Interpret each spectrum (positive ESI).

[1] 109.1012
67.055 100 C5H7+ loss of C3H6 / 109.101 91 C8H13+ precursor / 81.070 28 C6H9+ loss of C2H4 / 87.004 22 / 55.055 7 C4H7+ loss of C4H6 / 107.085 4 / 69.070 4 C5H9+ loss of C3H4 / 79.054 4 / 96.009 2 / 65.039 2 / 86.006 2 / 68.058 2
Assignment: Ion formula C8H13+; adduct and structure open. Elutes at 3.2 min.

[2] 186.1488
154.123 100 C9H16NO+ loss of CH4O / 186.149 65 C10H20NO2+ precursor / 109.101 39 C8H13+ loss of C2H7NO2 / 56.050 32 C3H6N+ / 69.070 25 C5H9+ / 175.031 15 / 119.085 13 C9H11+ loss of CH9NO2 / 137.095 13 C9H13O+ loss of CH7NO / 95.085 13 C7H11+ loss of C3H9NO2 / 88.021 8 / 67.055 7 C5H7+ / 83.086 6 C6H11+ / 111.117 5 C8H15+ loss of C2H5NO2 / 93.070 5 C7H9+ loss of C3H11NO2 / 84.960 5 / 155.127 5 / 139.039 4 / 91.054 4 / 53.994 3
Assignment: C10H20NO2+; most likely C10H19NO2 as [M+H]+. No structure assigned. Elutes at 3.3 min.
Possible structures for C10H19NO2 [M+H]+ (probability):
methyl 2-[1-(aminomethyl)cyclohexyl]acetate, COC(=O)CC1(CN)CCCCC1 (50%)
none of these (50%)

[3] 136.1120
136.112 100 C9H14N+ precursor / 121.089 5 C8H11N+• / 79.055 5 C6H7+ loss of C3H7N / 93.070 4 C7H9+ loss of C2H5N / 107.086 4 C8H11+ loss of CH3N / 91.054 3 C7H7+ loss of C2H7N / 109.065 3 / 76.933 3 / 56.965 3 / 70.942 3 / 108.089 2
Assignment: Ion formula C9H14N+; adduct and structure open. Elutes at 3.4 min.

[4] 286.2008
85.028 100 C4H5O2+ / 286.201 36 C15H28NO4+ precursor / 227.128 11 C12H19O4+ loss of C3H9N / 60.081 9 C3H10N+ / 97.101 6 C7H13+ / 125.096 1 / 144.102 1 / 240.910 1
Assignment: Ion formula C15H28NO4+; adduct and structure open. Likely class: Fatty Acyls. Elutes at 3.4 min.

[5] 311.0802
311.080 100 C12H15N4O4S+ precursor / 156.077 92 C6H10N3O2+ (*Nc1cc(OC)nc(OC)n1) / 156.011 70 C6H6NO2S+ (*S(=O)(=O)c1ccc(N)cc1) / 108.044 41 C6H6NO+ / 245.103 19 C12H13N4O2+ loss of H2O2S / 218.023 13 C6H8N3O4S+ (*S(=O)(=O)Nc1cc(OC)nc(OC)n1) / 68.050 7 / 92.049 6 C6H6N+ (*c1ccc(N)cc1) / 155.069 5 / 154.061 4 C6H8N3O2+ (*Nc1cc(OC)nc(OC)n1) / 173.058 4 / 230.080 4 / 127.050 3 C5H7N2O2+ / 157.080 3 / 236.033 2 / 157.015 2 / 110.060 2 C6H8NO+ / 65.039 2 C5H5+ / 93.057 1 / 96.044 1 / 79.018 1 / 246.106 1
Assignment: C12H14N4O4S, seen as [M+H]+. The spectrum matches Sulfadimethoxine, COc1cc(NS(=O)(=O)c2ccc(N)cc2)nc(OC)n1 (MSI level 2). Compound class: Benzenoids > Benzene and substituted derivatives. Elutes at 3.6 min.

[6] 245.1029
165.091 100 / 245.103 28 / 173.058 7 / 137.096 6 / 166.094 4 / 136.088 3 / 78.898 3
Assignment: Formula only (level 4): ion C12H13N4O2+; adduct uncertain. Co-elutes with scan 5, which gives this ion as a fragment: possibly formed in the source. Elutes at 3.6 min.

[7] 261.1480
147.080 100 C10H11O+ / 261.148 36 C16H21O3+ precursor / 243.138 22 C16H19O2+ loss of H2O / 215.143 10 C15H19O+ loss of CH2O2 / 119.085 8 C9H11+ / 135.080 8 C9H11O+ / 102.857 6
Assignment: Ion formula C16H21O3+; adduct and structure open. Elutes at 3.7 min.

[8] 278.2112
278.211 100 C17H28NO2+ precursor / 260.201 47 C17H26NO+ loss of H2O / 232.206 5 C16H26N+ loss of CH2O2 / 261.204 3 / 68.951 1 / 124.956 1
Assignment: C17H28NO2+; most likely C17H27NO2 as [M+H]+. No structure assigned. Elutes at 3.8 min.

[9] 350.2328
350.233 100 C20H32NO4+ precursor / 318.205 28 C19H28NO3+ loss of CH4O / 300.195 18 C19H26NO2+ loss of CH6O2 / 332.222 10 C20H30NO3+ loss of H2O / 285.855 5 / 154.942 5 / 289.028 5
Assignment: C20H32NO4+; most likely C20H31NO4 as [M+H]+. No structure assigned. Elutes at 3.8 min.

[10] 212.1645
166.159 100 C11H20N+ loss of CH2O2 / 212.165 85 C12H22NO2+ precursor / 149.132 61 C11H17+ loss of CH5NO2 / 83.086 38 C6H11+ / 69.070 36 C5H9+ / 81.070 29 C6H9+ / 93.070 29 C7H9+ / 107.086 25 C8H11+ / 167.143 19 C11H19O+ loss of CH3NO / 67.055 17 C5H7+ / 121.101 15 C9H13+ loss of C3H9NO2 / 184.169 15 / 111.081 12 C7H11O+ / 95.086 12 C7H11+ / 57.070 11 C4H9+ / 97.064 11 C6H9O+ / 109.101 10 C8H13+ / 55.055 10 C4H7+ / 194.154 10 / 79.054 8 C6H7+ / 159.116 6 C12H15+ loss of 2 H2O + NH3 / 100.076 6 / 72.081 5 / 114.091 5 C6H12NO+ loss of C6H10O / 96.081 5 C6H10N+ / 128.107 5 / 194.117 5 / 167.162 5 / 86.060 5 / 86.096 4 / 110.097 4 C7H12N+ / 88.076 4 C4H10NO+ / 71.049 4 C4H7O+ / 125.132 4 C9H17+ loss of C3H5NO2 / 145.043 4 / 150.135 3
Assignment: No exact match. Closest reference: Dodecanedioic acid, O=C(O)CCCCCCCCCCC(=O)O ([M+H-H2O]+ 213.1485), shifted by -0.9840 (+HN -O). That gives C12H22NO2+. The scaffold is a hypothesis. Elutes at 3.9 min.

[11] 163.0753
105.033 100 C7H5O+ loss of C3H6O / 140.030 29 / 163.075 20 C10H11O2+ precursor / 140.972 19 / 139.982 18 / 113.964 16 / 116.966 7 / 93.070 6 C7H9+ loss of C3H2O2 / 131.974 6 / 100.025 5 / 107.086 4 / 145.063 4 / 121.065 4 / 119.085 3 / 87.045 3 / 80.945 3 / 81.078 3 / 72.937 3 / 79.055 3
Assignment: Ion formula C10H11O2+; adduct and structure open. Elutes at 4.2 min.
Possible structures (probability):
3-hydroxypropyl benzoate, O=C(OCCCO)c1ccccc1 as [M+H-H2O]+ (5%)
Benzoylacetone, CC(=O)CC(=O)c1ccccc1 as [M+H]+ (5%)
Allyl benzoate, C=CCOC(=O)c1ccccc1 as [M+H]+ (4%)
none of these (86%)

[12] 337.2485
337.248 100 C19H33N2O3+ precursor / 69.045 94 C3H5N2+ / 320.221 34 C19H30NO3+ loss of NH3 / 99.080 9 C6H11O+ / 220.085 7 / 71.086 7 C5H11+ / 287.062 6
Assignment: Ion formula probably C19H33N2O3+. Elutes at 4.2 min.

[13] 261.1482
243.138 100 C16H19O2+ loss of H2O / 261.148 70 C16H21O3+ precursor / 215.143 52 C15H19O+ loss of CH2O2 / 99.044 32 C5H7O2+ / 199.112 30 C14H15O+ loss of C2H6O2 / 147.080 27 C10H11O+ / 133.101 25 C10H13+ / 101.060 21 C5H9O2+ / 201.127 21 C14H17O+ loss of C2H4O2 / 159.081 20 C11H11O+ / 183.117 19 C14H15+ loss of C2H6O3 / 225.127 18 C16H17O+ loss of 2 H2O / 197.133 15 C15H17+ loss of CH2O2 + H2O / 173.096 15 C12H13O+ loss of C4H8O2 / 163.075 14 C10H11O2+ loss of C6H10O / 161.096 12 C11H13O+ / 187.112 12 C13H15O+ loss of C3H6O2 / 119.085 12 C9H11+ / 173.133 11 C13H17+ loss of C3H4O3 / 55.055 10 C4H7+ / 244.141 9 / 135.080 9 C9H11O+ / 155.086 7 C12H11+ / 145.101 7 C11H13+ / 131.085 6 C10H11+ / 83.049 6 C5H7O+ / 105.070 3 / 71.049 3 / 129.055 3 / 148.088 3 / 137.060 3 / 186.105 3 / 157.101 3 / 200.116 3 / 187.148 2 / 207.117 2
Assignment: C16H21O3+; most likely C16H20O3 as [M+H]+. No structure assigned. Elutes at 4.3 min.
Possible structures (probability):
CC(O)C=CC1C=CC(=O)C1=CCCCCCC(=O)O as [M+H-H2O]+ (7%)
CC=CCC1C=CC(=O)C1=CCC1CCCC(=O)O1 as [M+H]+ (5%)
none of these (88%)

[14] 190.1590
190.159 100 C13H20N+ precursor / 81.070 29 C6H9+ / 173.133 27 C13H17+ loss of NH3 / 131.085 24 C10H11+ loss of C3H9N / 149.024 21 / 95.085 11 C7H11+ loss of C6H9N / 67.055 10 C5H7+ / 167.951 9 / 105.070 7 C8H9+ loss of C5H11N / 149.940 7 / 119.086 6 C9H11+ loss of C4H9N / 167.975 6 / 141.966 5
Assignment: Ion formula C13H20N+; adduct and structure open. Elutes at 4.3 min.

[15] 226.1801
226.180 100 C13H24NO2+ precursor / 180.174 91 C12H22N+ loss of CH2O2 / 163.148 36 C12H19+ loss of CH5NO2 / 81.070 30 C6H9+ / 83.086 29 C6H11+ / 95.085 26 C7H11+ / 107.085 21 C8H11+ / 121.101 20 C9H13+ / 97.101 19 C7H13+ / 93.070 15 C7H9+ / 69.070 14 C5H9+ / 181.159 12 C12H21O+ loss of CH3NO / 124.112 11 C8H14N+ / 55.055 10 C4H7+ / 57.070 10 C4H9+ / 67.055 10 C5H7+ / 198.185 10 / 173.132 10 / 208.169 9 / 111.080 8 C7H11O+ / 138.128 8 C9H16N+ loss of C4H8O2 / 110.096 7 C7H12N+ / 97.065 7 C6H9O+ / 100.076 6 C5H10NO+ / 79.054 6 C6H7+ / 109.101 6 C8H13+ / 71.086 6 C5H11+ / 114.091 6 C6H12NO+ / 181.178 6 / 135.117 6 C10H15+ loss of C3H9NO2 / 131.085 5 / 125.096 5 C8H13O+ / 190.159 5 / 84.081 4 C5H10N+ / 123.117 4 C9H15+ / 86.060 4
Assignment: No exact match. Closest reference: FA 13:1;O2 ([M+H-H2O]+ 227.1642), shifted by -0.9840 (+HN -O). Ion formula C13H24NO2+. Suggests O replaced by NH (such as acid to amide). The link is tentative. Elutes at 4.3 min.

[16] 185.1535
109.101 100 C8H13+ loss of C3H8O2 / 84.960 65 / 67.055 62 C5H7+ / 185.153 51 C11H21O2+ precursor / 149.132 47 C11H17+ loss of 2 H2O / 93.070 43 C7H9+ loss of C4H12O2 / 107.085 41 C8H11+ loss of C3H10O2 / 71.049 34 C4H7O+ / 81.070 30 C6H9+ / 85.065 28 C5H9O+ / 121.101 26 C9H13+ loss of C2H8O2 / 83.086 18 C6H11+ / 69.070 15 C5H9+ / 95.085 12 C7H11+ loss of C4H10O2 / 162.008 12 / 97.101 11 C7H13+ loss of C4H8O2 / 102.970 11 / 167.143 10 C11H19O+ loss of H2O / 143.997 9 / 123.117 6 C9H15+ loss of C2H6O2 / 79.054 5 C6H7+ / 57.070 5 C4H9+ / 110.105 5 / 150.135 5 / 55.055 4 C4H7+ / 97.065 3 / 134.013 3 / 120.981 3 / 120.965 3 / 125.096 2
Assignment: Ion formula C11H21O2+; adduct and structure open. Elutes at 4.3 min.
Possible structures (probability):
undecane-2,10-dione, CC(=O)CCCCCCCC(C)=O as [M+H]+ (11%)
4,6-dihydroxy-9-methyldecan-2-one, CC(=O)CC(O)CC(O)CCC(C)C as [M+H-H2O]+ (4%)
none of these (85%)

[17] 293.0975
160.060 100 C6H10NO4+ (*CCN(CC(=O)O)CC(=O)O) / 132.065 62 C5H10NO3+ / 86.060 8 C4H8NO+ / 88.039 7 C3H6NO2+ / 114.055 7 C5H8NO2+ / 293.098 4 C10H17N2O8+ precursor / 274.217 4 / 74.060 2 C3H8NO+ / 102.055 2 C4H8NO2+ / 128.156 2
Assignment: Putatively EDTA (C10H16N2O8, [M+H]+): O=C(O)CN(CCN(CC(=O)O)CC(=O)O)CC(=O)O. (Organic acids and derivatives / Carboxylic acids and derivatives). Elutes at 4.4 min.

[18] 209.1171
149.096 100 C10H13O+ loss of C2H4O2 / 84.960 57 / 209.117 29 C12H17O3+ precursor / 149.060 26 C9H9O2+ loss of C3H8O / 107.085 16 C8H11+ / 143.997 15 / 102.971 10 / 123.080 8 C8H11O+ loss of C4H6O2 / 189.890 7 / 163.112 7 C11H15O+ loss of CH2O2 / 158.815 6 / 57.067 5
Assignment: Ion formula C12H17O3+; adduct and structure open. Elutes at 4.4 min.

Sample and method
Organism or sample type: Rattus norvegicus
Mass spectrometer: Q Exactive
Study design: Rat plasma metabolomics from a sleep study in Sprague-Dawley rats. Design crosses diet (prebiotic vs control chow), circadian disruption (CDR vs normal light-dark cycle) and social defeat (SD vs home cage control).
Preparation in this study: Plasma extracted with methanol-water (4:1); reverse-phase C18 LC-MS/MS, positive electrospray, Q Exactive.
Time: day 60
Strain: Sprague-Dawley
Treatment: prebiotic diet
Latitude and longitude as deposited: 40.10 N, 102.50 W
Method: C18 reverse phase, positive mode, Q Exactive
Extract: methanol-water (4:1)
Material: blood plasma
Light cycle: circadian disruption
Title: ONR Primary - Rat - plasma
